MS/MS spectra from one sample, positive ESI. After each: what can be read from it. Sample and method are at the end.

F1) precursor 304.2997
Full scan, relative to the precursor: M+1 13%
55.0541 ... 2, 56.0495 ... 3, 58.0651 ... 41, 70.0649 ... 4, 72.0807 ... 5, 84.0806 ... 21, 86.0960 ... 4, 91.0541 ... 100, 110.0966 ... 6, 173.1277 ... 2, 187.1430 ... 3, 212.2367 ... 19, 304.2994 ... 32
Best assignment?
Ion formula C21H38N+; adduct and structure open. Likely class: Benzene and substituted derivatives. Elutes at 443 s. Collision energy 50.
Fragment ions: 58.0651: C3H8N+ | 70.0649: C4H8N+ | 72.0807: C4H10N+ | 84.0806: C5H10N+ | 86.0960: C5H12N+ | 91.0541: C7H7+ | 110.0966: C7H12N+ (loss of C14H26) | 212.2367: C14H30N+ (loss of C7H8) | 304.2994: precursor

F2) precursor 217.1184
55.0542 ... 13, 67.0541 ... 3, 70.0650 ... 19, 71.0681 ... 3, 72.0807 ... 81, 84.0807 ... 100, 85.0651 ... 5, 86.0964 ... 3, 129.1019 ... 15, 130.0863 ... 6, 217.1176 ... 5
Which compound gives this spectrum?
Ion C9H17N2O4+, likely [M+H]+ of C9H16N2O4; structure open. Likely class: Carboxylic acids and derivatives. Elutes at 443 s. Collision energy 50.
Fragment ions: 55.0542: C4H7+ (loss of C5H10N2O4) | 70.0650: C4H8N+ (loss of C5H9NO4) | 72.0807: C4H10N+ (loss of C5H7NO4) | 84.0807: C5H10N+ (loss of C4H7NO4) | 85.0651: C5H9O+ (loss of C4H8N2O3) | 129.1019: C6H13N2O+ (loss of C3H4O3) | 130.0863: C6H12NO2+ (loss of C3H5NO2) | 217.1176: precursor
Chance of each structure for C9H16N2O4 [M+H]+: 2,5-Bis(acetylamino)pentanoic acid, CC(=O)NCCCC(NC(C)=O)C(=O)O (5%) | 6-acetamido-2-formamidohexanoic acid, CC(=O)NCCCCC(NC=O)C(=O)O (4%) | 6-amino-2-(2-oxopropanoylamino)hexanoic acid, CC(=O)C(=O)NC(CCCCN)C(=O)O (in silico) (3%) | 2-acetamido-6-formamidohexanoic acid, CC(=O)NC(CCCCNC=O)C(=O)O (in silico) (3%) | other (85%)

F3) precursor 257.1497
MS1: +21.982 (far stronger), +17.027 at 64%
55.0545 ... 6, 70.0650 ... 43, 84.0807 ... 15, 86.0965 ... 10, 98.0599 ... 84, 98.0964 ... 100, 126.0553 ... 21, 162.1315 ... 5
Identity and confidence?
Ion formula C12H21N2O4+; adduct and structure open. Likely class: Carboxylic acids and derivatives. Elutes at 443 s. Collision energy 50.
Fragment ions: 55.0545: C4H7+ | 70.0650: C4H8N+ (loss of C8H13NO4) | 84.0807: C5H10N+ (loss of C7H11NO4) | 86.0965: C5H12N+ (loss of C7H9NO4) | 98.0599: C5H8NO+ (loss of C7H13NO3) | 98.0964: C6H12N+ (loss of C6H9NO4) | 126.0553: C6H8NO2+ (loss of C6H13NO2)
Chance of each structure for C12H20N2O4 [M+H]+: CCC(C)C(NC(=O)C1CCCN1C=O)C(=O)O (in silico) (6%) | CC(C)CC(NC(=O)C1CCCN1C=O)C(=O)O (in silico) (4%) | other (90%)

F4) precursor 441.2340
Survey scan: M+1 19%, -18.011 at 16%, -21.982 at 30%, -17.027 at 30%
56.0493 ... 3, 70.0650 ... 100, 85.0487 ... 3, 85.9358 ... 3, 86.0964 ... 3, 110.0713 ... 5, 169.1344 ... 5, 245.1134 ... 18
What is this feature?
Ion C20H33N4O7+, likely [M+H]+ of C20H32N4O7; structure open. Likely class: Polypeptides. Elutes at 443 s. Collision energy 50.
Fragment ions: 70.0650: C4H8N+ | 110.0713: C5H8N3+ | 245.1134: C10H17N2O5+ (loss of C10H16N2O2)
Chance of each structure for C20H32N4O7 [M+H]+: CC(C)C(NC(=O)C1CCCN1)C(=O)N1CCCC1C(=O)NC(CCC(=O)O)C(=O)O (in silico) (16%) | CC(C)C(N)C(=O)N1CCCC1C(=O)N1CCCC1C(=O)NC(CCC(=O)O)C(=O)O (in silico) (3%) | other (81%)

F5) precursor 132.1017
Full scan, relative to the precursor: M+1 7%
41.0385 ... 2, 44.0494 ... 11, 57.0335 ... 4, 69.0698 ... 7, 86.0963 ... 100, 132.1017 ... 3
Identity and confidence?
Level 3: C6H13NO2 | [M+H]+ | Leucine or isomer | CC(C)CC(N)C(=O)O The spectrum does not separate it from Norleucine (CCCCC(N)C(=O)O). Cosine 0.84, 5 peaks. Elutes at 444 s. Collision energy 50.
Fragment ions: 41.0385: C3H5+ (loss of C3H9NO2) | 44.0494: C2H6N+ (loss of C4H8O2) | 69.0698: C5H9+ (loss of CH5NO2) | 86.0963: C5H12N+ (loss of CH2O2) | 132.1017: precursor

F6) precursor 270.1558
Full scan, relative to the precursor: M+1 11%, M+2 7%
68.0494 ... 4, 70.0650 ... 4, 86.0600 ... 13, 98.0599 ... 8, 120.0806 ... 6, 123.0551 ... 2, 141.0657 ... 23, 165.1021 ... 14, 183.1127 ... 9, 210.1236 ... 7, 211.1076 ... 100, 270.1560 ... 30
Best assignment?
Ion C11H20N5O3+, likely [M+H]+ of C11H19N5O3; structure open. Likely class: Carboxylic acids and derivatives. Elutes at 444 s. Collision energy 50.
Fragment ions: 86.0600: C4H8NO+ (loss of C7H12N4O2) | 98.0599: C5H8NO+ (loss of C6H12N4O2) | 120.0806: C8H10N+ (loss of C3H10N4O3) | 141.0657: C6H9N2O2+ (loss of C5H11N3O) | 165.1021: C9H13N2O+ (loss of C2H7N3O2) | 183.1127: C9H15N2O2+ (loss of C2H5N3O) | 210.1236: C10H16N3O2+ (loss of CH4N2O) | 211.1076: C10H15N2O3+ (loss of CH5N3) | 270.1560: precursor
Chance of each structure for C11H19N5O3 [M+H]+: N=C(N)NCCCC1NC(=O)C2CC(O)CN2C1=O (in silico) (20%) | other (80%)

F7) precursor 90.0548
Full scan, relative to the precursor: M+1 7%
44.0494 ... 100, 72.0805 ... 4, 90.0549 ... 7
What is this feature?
Ion formula C3H8NO2+; adduct and structure open. Elutes at 444 s. Collision energy 50.
Fragment ions: 44.0494: C2H6N+ (loss of CH2O2) | 90.0549: precursor

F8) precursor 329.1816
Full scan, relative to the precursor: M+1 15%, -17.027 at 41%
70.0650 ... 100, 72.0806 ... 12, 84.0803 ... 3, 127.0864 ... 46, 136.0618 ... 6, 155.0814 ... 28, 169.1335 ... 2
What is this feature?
Ion C14H25N4O5+, likely [M+H]+ of C14H24N4O5; structure open. Likely class: Polypeptides. Elutes at 444 s. Collision energy 50.
Fragment ions: 70.0650: C4H8N+ | 72.0806: C4H10N+ | 127.0864: C6H11N2O+ | 155.0814: C7H11N2O2+ (loss of C7H14N2O3)
Chance of each structure for C14H24N4O5 [M+H]+: CC(C)C(NC(=O)C1CCCN1C(=O)CN)C(=O)NCC(=O)O (in silico) (20%) | other (80%)

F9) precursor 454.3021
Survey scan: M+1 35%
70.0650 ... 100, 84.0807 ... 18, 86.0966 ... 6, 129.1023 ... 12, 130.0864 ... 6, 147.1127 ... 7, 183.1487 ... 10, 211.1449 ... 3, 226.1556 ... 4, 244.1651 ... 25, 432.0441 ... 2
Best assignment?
Ion formula C22H40N5O5+; adduct and structure open. Likely class: Polypeptides. Elutes at 444 s. Collision energy 50.
Fragment ions: 70.0650: C4H8N+ | 84.0807: C5H10N+ | 86.0966: C5H12N+ | 129.1023: C6H13N2O+ | 130.0864: C6H12NO2+ | 147.1127: C6H15N2O2+ | 183.1487: C10H19N2O+ | 226.1556: C11H20N3O2+ | 244.1651: C11H22N3O3+

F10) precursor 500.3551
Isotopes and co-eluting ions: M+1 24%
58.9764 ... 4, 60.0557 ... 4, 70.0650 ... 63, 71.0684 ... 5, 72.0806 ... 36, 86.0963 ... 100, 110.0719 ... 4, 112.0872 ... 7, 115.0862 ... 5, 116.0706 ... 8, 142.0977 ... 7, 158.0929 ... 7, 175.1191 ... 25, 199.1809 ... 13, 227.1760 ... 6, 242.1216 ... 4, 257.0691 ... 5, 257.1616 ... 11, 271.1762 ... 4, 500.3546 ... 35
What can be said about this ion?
Ion formula C23H46N7O5+; adduct and structure open. Likely class: Polypeptides. Elutes at 444 s. Collision energy 50.
Fragment ions: 70.0650: C4H8N+ | 72.0806: C4H10N+ | 86.0963: C5H12N+ | 110.0719: C5H8N3+ | 112.0872: C5H10N3+ | 115.0862: C5H11N2O+ | 116.0706: C5H10NO2+ | 142.0977: C6H12N3O+ | 158.0929: C6H12N3O2+ | 175.1191: C6H15N4O2+ | 199.1809: C11H23N2O+ | 227.1760: C12H23N2O2+ | 500.3546: precursor

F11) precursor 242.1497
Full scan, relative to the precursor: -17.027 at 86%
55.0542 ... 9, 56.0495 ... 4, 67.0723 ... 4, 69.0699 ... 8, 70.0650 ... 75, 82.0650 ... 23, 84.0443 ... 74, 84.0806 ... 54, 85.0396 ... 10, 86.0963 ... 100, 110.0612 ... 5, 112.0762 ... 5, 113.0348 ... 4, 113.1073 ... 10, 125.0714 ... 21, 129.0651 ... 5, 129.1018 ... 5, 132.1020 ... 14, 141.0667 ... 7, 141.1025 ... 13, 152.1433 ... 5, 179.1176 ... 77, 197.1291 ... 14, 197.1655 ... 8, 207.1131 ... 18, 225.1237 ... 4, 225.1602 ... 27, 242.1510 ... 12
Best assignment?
Best ion formula, uncertain: C11H20N3O3+. Elutes at 444 s. Collision energy 50.
Fragment ions: 55.0542: C4H7+ (loss of C7H13N3O3) | 56.0495: C3H6N+ (loss of C8H14N2O3) | 69.0699: C5H9+ (loss of C6H11N3O3) | 70.0650: C4H8N+ (loss of C7H12N2O3) | 82.0650: C5H8N+ (loss of C6H12N2O3) | 84.0443: C4H6NO+ (loss of C7H14N2O2) | 84.0806: C5H10N+ (loss of C6H10N2O3) | 85.0396: C3H5N2O+ (loss of C8H15NO2) | 86.0963: C5H12N+ (loss of C6H8N2O3) | 112.0762: C6H10NO+ (loss of C5H10N2O2) | 113.0348: C4H5N2O2+ (loss of C7H15NO) | 113.1073: C6H13N2+ (loss of C5H7NO3) | 125.0714: C6H9N2O+ (loss of C5H11NO2) | 129.0651: C5H9N2O2+ (loss of C6H11NO) | 129.1018: C6H13N2O+ (loss of C5H7NO2) | 132.1020: C6H14NO2+ (loss of C5H6N2O) | 141.1025: C7H13N2O+ (loss of C4H7NO2) | 152.1433: C10H18N+ (loss of CH2N2O3) | 179.1176: C10H15N2O+ (loss of CH5NO2) | 197.1291: C10H17N2O2+ (loss of CH3NO) | 207.1131: C11H15N2O2+ (loss of H2O + NH3) | 242.1510: precursor

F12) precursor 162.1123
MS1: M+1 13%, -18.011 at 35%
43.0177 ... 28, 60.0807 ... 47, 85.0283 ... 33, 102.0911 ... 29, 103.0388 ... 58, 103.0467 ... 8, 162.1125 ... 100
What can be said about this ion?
Ion formula C7H16NO3+; adduct and structure open. Likely class: Organonitrogen compounds. Elutes at 444 s. Collision energy 50.
Fragment ions: 43.0177: C2H3O+ (loss of C5H13NO2) | 60.0807: C3H10N+ (loss of C4H6O3) | 85.0283: C4H5O2+ (loss of C3H11NO) | 102.0911: C5H12NO+ (loss of C2H4O2) | 103.0388: C4H7O3+ (loss of C3H9N) | 162.1125: precursor

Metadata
Organism: Escherichia coli
Acquired on: Thermo Orbitrap Exploris 240
Material: culture supernatant
Strain: clinical isolate
Treatment: untreated growth control
Time: 2 h
Run details: timepoint: 2h; sample source: E coli bacteria medium supernatant
Study: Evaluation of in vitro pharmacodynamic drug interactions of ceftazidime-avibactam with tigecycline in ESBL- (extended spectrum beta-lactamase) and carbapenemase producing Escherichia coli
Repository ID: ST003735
